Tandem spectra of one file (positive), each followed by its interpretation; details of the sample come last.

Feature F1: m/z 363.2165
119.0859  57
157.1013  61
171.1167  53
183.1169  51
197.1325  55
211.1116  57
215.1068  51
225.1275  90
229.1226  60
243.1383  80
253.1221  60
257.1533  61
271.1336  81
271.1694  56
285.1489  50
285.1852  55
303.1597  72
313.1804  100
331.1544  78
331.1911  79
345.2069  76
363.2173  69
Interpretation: The ion is C21H31O5+. (p = 1.00). It comes off at 589 s.
Assigned peaks: 363.2173 C21H31O5+ precursor; 345.2069 C21H29O4+ (loss of H2O); 331.1911 C20H27O4+ (loss of CH4O); 313.1804 C20H25O3+ (loss of CH6O2); 303.1597 C18H23O4+ (loss of C3H8O); 285.1852 C19H25O2+ (loss of C2H6O3); 285.1489 C18H21O3+ (loss of C3H10O2); 271.1694 C18H23O2+ (loss of C3H8O3); 243.1383 C16H19O2+; 229.1226 C15H17O2+; 215.1068 C14H15O2+; 197.1325 C15H17+; 183.1169 C14H15+; 171.1167 C13H15+; 157.1013 C12H13+; 119.0859 C9H11+

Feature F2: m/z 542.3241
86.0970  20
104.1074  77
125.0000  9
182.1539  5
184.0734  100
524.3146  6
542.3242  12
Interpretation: Level 3: LPC 20:5 | C28H48NO7P | [M+H]+. It comes off at 587 s.
Assigned peaks: 542.3242 C28H49NO7P+ precursor; 524.3146 C28H47NO6P+ (loss of H2O); 184.0734 C5H15NO4P+; 182.1539 C11H20NO+; 125.0000 C2H6O4P+; 104.1074 C5H14NO+; 86.0970 C5H12N+

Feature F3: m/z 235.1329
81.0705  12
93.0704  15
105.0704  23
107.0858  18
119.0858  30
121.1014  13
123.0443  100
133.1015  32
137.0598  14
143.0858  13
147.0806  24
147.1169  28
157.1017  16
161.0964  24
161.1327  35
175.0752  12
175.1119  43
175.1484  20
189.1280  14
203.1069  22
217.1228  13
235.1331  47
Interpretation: The ion is C14H19O3+. (p = 1.00). It comes off at 594 s.
Assigned peaks: 235.1331 C14H19O3+ precursor; 217.1228 C14H17O2+ (loss of H2O); 203.1069 C13H15O2+ (loss of CH4O); 189.1280 C13H17O+ (loss of CH2O2); 175.1119 C12H15O+ (loss of C2H4O2); 175.0752 C11H11O2+ (loss of C3H8O); 161.1327 C12H17+ (loss of C2H2O3); 161.0964 C11H13O+ (loss of C3H6O2); 157.1017 C12H13+ (loss of C2H6O3); 147.1169 C11H15+ (loss of C3H4O3); 147.0806 C10H11O+ (loss of C4H8O2); 143.0858 C11H11+ (loss of C3H8O3); 137.0598 C8H9O2+ (loss of C6H10O); 133.1015 C10H13+; 123.0443 C7H7O2+; 121.1014 C9H13+; 119.0858 C9H11+; 107.0858 C8H11+; 105.0704 C8H9+; 93.0704 C7H9+; 81.0705 C6H9+

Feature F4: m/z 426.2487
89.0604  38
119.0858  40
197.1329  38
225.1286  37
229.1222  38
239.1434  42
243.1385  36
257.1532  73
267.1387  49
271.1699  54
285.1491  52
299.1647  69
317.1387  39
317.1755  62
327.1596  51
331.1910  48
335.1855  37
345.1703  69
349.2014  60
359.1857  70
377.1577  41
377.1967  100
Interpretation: Likely formula C22H32O7 ([M+NH4]+, ion C22H36NO7+). (p = 0.98). It comes off at 594 s.
Assigned peaks: 377.1967 C21H29O6+ (loss of CH7NO); 359.1857 C21H27O5+ (loss of CH9NO2); 349.2014 C20H29O5+ (loss of C2H7NO2); 345.1703 C20H25O5+ (loss of C2H11NO2); 335.1855 C19H27O5+ (loss of C3H9NO2); 331.1910 C20H27O4+ (loss of C2H9NO3); 327.1596 C20H23O4+ (loss of C2H13NO3); 317.1755 C19H25O4+; 299.1647 C19H23O3+; 229.1222 C15H17O2+; 225.1286 C16H17O+; 197.1329 C15H17+; 119.0858 C9H11+; 89.0604 C4H9O2+

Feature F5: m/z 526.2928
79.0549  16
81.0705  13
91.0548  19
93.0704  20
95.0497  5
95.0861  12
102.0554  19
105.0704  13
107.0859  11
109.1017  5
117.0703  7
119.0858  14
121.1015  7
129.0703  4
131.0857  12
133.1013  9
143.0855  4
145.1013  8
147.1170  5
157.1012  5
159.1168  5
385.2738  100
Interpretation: lysophosphatidylethanolamine; LPE 22:6; C27H44NO7P; [M+H]+. It comes off at 595 s.
Assigned peaks: 159.1168 C12H15+; 157.1012 C12H13+; 147.1170 C11H15+; 145.1013 C11H13+; 143.0855 C11H11+; 133.1013 C10H13+; 131.0857 C10H11+; 129.0703 C10H9+; 121.1015 C9H13+; 119.0858 C9H11+; 117.0703 C9H9+; 109.1017 C8H13+; 107.0859 C8H11+; 105.0704 C8H9+; 102.0554 C4H8NO2+; 95.0861 C7H11+; 95.0497 C6H7O+; 93.0704 C7H9+; 91.0548 C7H7+; 81.0705 C6H9+; 79.0549 C6H7+

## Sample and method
Source given for the study: environmental samples
MS platform: Q Exactive
Study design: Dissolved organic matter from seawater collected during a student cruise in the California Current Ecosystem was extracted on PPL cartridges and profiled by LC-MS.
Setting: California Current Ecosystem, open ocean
Extract: solid-phase extraction, PPL cartridge
Material: seawater dissolved organic matter
Data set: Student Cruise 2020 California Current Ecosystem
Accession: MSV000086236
